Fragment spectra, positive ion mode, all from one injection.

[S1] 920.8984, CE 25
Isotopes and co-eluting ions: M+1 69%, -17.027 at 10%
[647.632]=999 "C43H83O3+";[85.102]=449 "C6H13+";[621.617]=329 "C41H81O3+";[537.523]=219 "C35H69O3+";[661.610]=139
[565.556]=136 "C37H73O3+";[577.517]=129;[633.582]=100;[99.117]=90 "C7H15+";[563.537]=82
[593.583]=76;[83.086]=73 "C6H11+";[649.645]=71;[113.132]=70 "C8H17+";[97.102]=67 "C7H13+"
[675.665]=64 "C45H87O3+";[95.086]=54 "C7H11+";[109.101]=48 "C8H13+";[81.070]=42 "C6H9+";[535.506]=40
[605.546]=38;[619.600]=34;[111.117]=33;[127.148]=32;[141.163]=31
-> Ion C59H118NO5+, likely [M+NH4]+ of C59H114O5; structure open. Class: Glycerolipids. Elutes at 1118 s.

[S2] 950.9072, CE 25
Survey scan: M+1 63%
[677.642]=999 "C44H85O4+";[565.518]=412 "C36H69O4+";[551.502]=410 "C35H67O4+";[663.627]=323 "C43H83O4+";[649.611]=178 "C42H81O4+"
[95.086]=150 "C7H11+";[691.658]=130;[537.487]=119 "C34H65O4+";[109.101]=106 "C8H13+";[97.101]=95 "C7H13+"
[579.532]=93;[85.102]=88 "C6H13+";[83.086]=84 "C6H11+";[81.070]=83 "C6H9+";[239.236]=81 "C16H31O+"
[705.672]=63;[123.117]=60 "C9H15+";[111.117]=44 "C8H15+";[137.132]=41 "C10H17+";[635.593]=31
-> [M+NH4]+ of TG 57:0, C60H116O6 (rule-based lipid annotation). Elutes at 1117 s.

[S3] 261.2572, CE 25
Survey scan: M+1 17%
[261.257]=999 "C19H33+ precursor";[149.132]=255 "C11H17+";[135.117]=250 "C10H15+";[95.086]=181 "C7H11+";[109.101]=152 "C8H13+"
[121.101]=137 "C9H13+";[107.086]=113 "C8H11+";[163.148]=104 "C12H19+ loss of C7H14";[81.070]=95 "C6H9+";[177.164]=73 "C13H21+ loss of C6H12"
[205.195]=72 "C15H25+ loss of C4H8";[123.117]=56 "C9H15+";[191.179]=49 "C14H23+ loss of C5H10";[83.086]=45 "C6H11+";[97.101]=43 "C7H13+"
[93.070]=43 "C7H9+";[165.164]=37 "C12H21+ loss of C7H12";[179.179]=20 "C13H23+ loss of C6H10";[111.117]=20 "C8H15+";[137.133]=20 "C10H17+"
[151.148]=19 "C11H19+";[243.209]=18;[85.102]=17 "C6H13+";[147.117]=15 "C11H15+";[219.210]=13 "C16H27+ loss of C3H6"
[148.120]=11;[79.055]=9;[133.101]=8;[141.958]=8
-> Composition C19H33+; not identified further. Class: Unsaturated hydrocarbons. Elutes at 1119 s.

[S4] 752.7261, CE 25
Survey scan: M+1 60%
[369.351]=999 "C27H45+";[161.132]=114 "C12H17+";[147.117]=112 "C11H15+";[135.117]=91 "C10H15+";[175.148]=56 "C13H19+"
[109.101]=54 "C8H13+";[243.210]=53 "C18H27+";[233.226]=47 "C17H29+";[149.132]=44 "C11H17+";[287.273]=41 "C21H35+"
[95.086]=41 "C7H11+";[259.242]=40;[215.179]=40;[203.179]=40;[257.226]=35
[123.117]=33;[121.101]=32;[189.164]=30
-> Lipid: CE 24:1 (C51H90O2, [M+NH4]+). Elutes at 1118 s.

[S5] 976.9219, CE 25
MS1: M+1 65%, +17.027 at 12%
[677.637]=999;[703.658]=628 "C46H87O4+";[577.518]=600 "C37H69O4+";[649.592]=464;[591.534]=356 "C38H71O4+"
[95.086]=237 "C7H11+";[109.101]=199 "C8H13+";[563.502]=184;[689.642]=169;[81.070]=165 "C6H9+"
[675.628]=145 "C44H83O4+";[83.086]=133 "C6H11+";[691.656]=131;[663.624]=124;[97.101]=109 "C7H13+"
[135.117]=109 "C10H15+";[123.117]=103 "C9H15+";[85.102]=91 "C6H13+";[149.132]=86 "C11H17+";[111.117]=85 "C8H15+"
[121.101]=85 "C9H13+";[161.132]=79 "C12H17+";[605.550]=78 "C39H73O4+";[705.678]=71 "C46H89O4+";[717.670]=70
[201.163]=65 "C15H21+";[137.133]=65 "C10H17+";[265.253]=63 "C18H33O+";[175.148]=63 "C13H19+";[367.335]=60
[239.236]=54 "C16H31O+";[147.117]=53 "C11H15+";[163.148]=49 "C12H19+";[189.164]=43 "C14H21+";[257.225]=43
[215.179]=39
-> Level 3: TG 59:1 | C62H118O6 | [M+NH4]+. Elutes at 1118 s.

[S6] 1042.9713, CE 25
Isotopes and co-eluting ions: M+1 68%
[743.689]=999 "C49H91O4+";[631.564]=874 "C41H75O4+";[715.658]=839 "C47H87O4+";[659.596]=465 "C43H79O4+";[687.627]=371 "C45H83O4+"
[95.086]=193 "C7H11+";[97.101]=148 "C7H13+";[83.086]=146 "C6H11+";[81.070]=141 "C6H9+";[109.101]=132 "C8H13+"
[603.533]=108 "C39H71O4+";[265.252]=108 "C18H33O+";[111.117]=91 "C8H15+";[135.117]=81 "C10H15+";[377.378]=80 "C26H49O+"
[121.101]=77 "C9H13+";[123.117]=72 "C9H15+";[293.283]=64 "C20H37O+";[149.132]=50 "C11H17+";[633.580]=48
[771.719]=47;[349.348]=41 "C24H45O+";[321.315]=38;[247.241]=34;[137.132]=31
[769.706]=31
-> Best ion formula, uncertain: C67H128NO6+. Elutes at 1116 s.

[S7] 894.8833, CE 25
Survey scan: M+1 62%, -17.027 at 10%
[621.617]=999 "C41H81O3+";[85.102]=364 "C6H13+";[565.554]=191 "C37H73O3+";[197.081]=171;[537.523]=167 "C35H69O3+"
[635.596]=129;[607.566]=126;[593.588]=103 "C39H77O3+";[649.649]=91 "C43H85O3+";[551.501]=79
[99.117]=79 "C7H15+";[95.086]=66 "C7H11+";[579.534]=47;[109.101]=45 "C8H13+";[113.133]=42 "C8H17+"
[81.070]=39;[127.148]=39;[97.101]=37;[83.086]=36;[509.492]=34
[123.117]=31
-> Best ion formula, uncertain: C57H116NO5+. Elutes at 1117 s.

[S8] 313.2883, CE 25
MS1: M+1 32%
[313.289]=999 "C23H37+ precursor";[187.148]=80 "C14H19+";[95.086]=74 "C7H11+";[201.163]=62 "C15H21+";[109.101]=56 "C8H13+"
[159.117]=54 "C12H15+";[173.132]=45 "C13H17+";[271.225]=44;[147.117]=43 "C11H15+";[135.117]=42 "C10H15+"
[81.070]=42 "C6H9+";[161.132]=40 "C12H17+";[145.101]=35 "C11H13+";[133.101]=33 "C10H13+";[217.195]=33 "C16H25+ loss of C7H12"
[85.101]=33 "C6H13+";[97.101]=33 "C7H13+";[83.086]=31 "C6H11+";[149.132]=28 "C11H17+";[203.179]=27 "C15H23+"
[123.117]=27 "C9H15+";[121.101]=26 "C9H13+";[119.085]=25 "C9H11+";[189.163]=24 "C14H21+";[215.179]=23 "C16H23+ loss of C7H14"
[257.222]=22;[231.210]=22;[131.086]=21 "C10H11+";[107.086]=21 "C8H11+";[175.148]=21 "C13H19+"
[163.148]=17 "C12H19+";[105.070]=17 "C8H9+";[229.195]=16 "C17H25+ loss of C6H12";[111.117]=16 "C8H15+";[137.132]=15 "C10H17+"
[177.163]=15 "C13H21+"
-> Composition C23H37+; not identified further. Elutes at 1119 s.

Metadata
Source: Homo sapiens
MS platform: ABI Sciex 6600 TripleTOF
Strain: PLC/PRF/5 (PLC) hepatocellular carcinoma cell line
Genotype: circLARP2 knockout
Material: Cultured cells
Sample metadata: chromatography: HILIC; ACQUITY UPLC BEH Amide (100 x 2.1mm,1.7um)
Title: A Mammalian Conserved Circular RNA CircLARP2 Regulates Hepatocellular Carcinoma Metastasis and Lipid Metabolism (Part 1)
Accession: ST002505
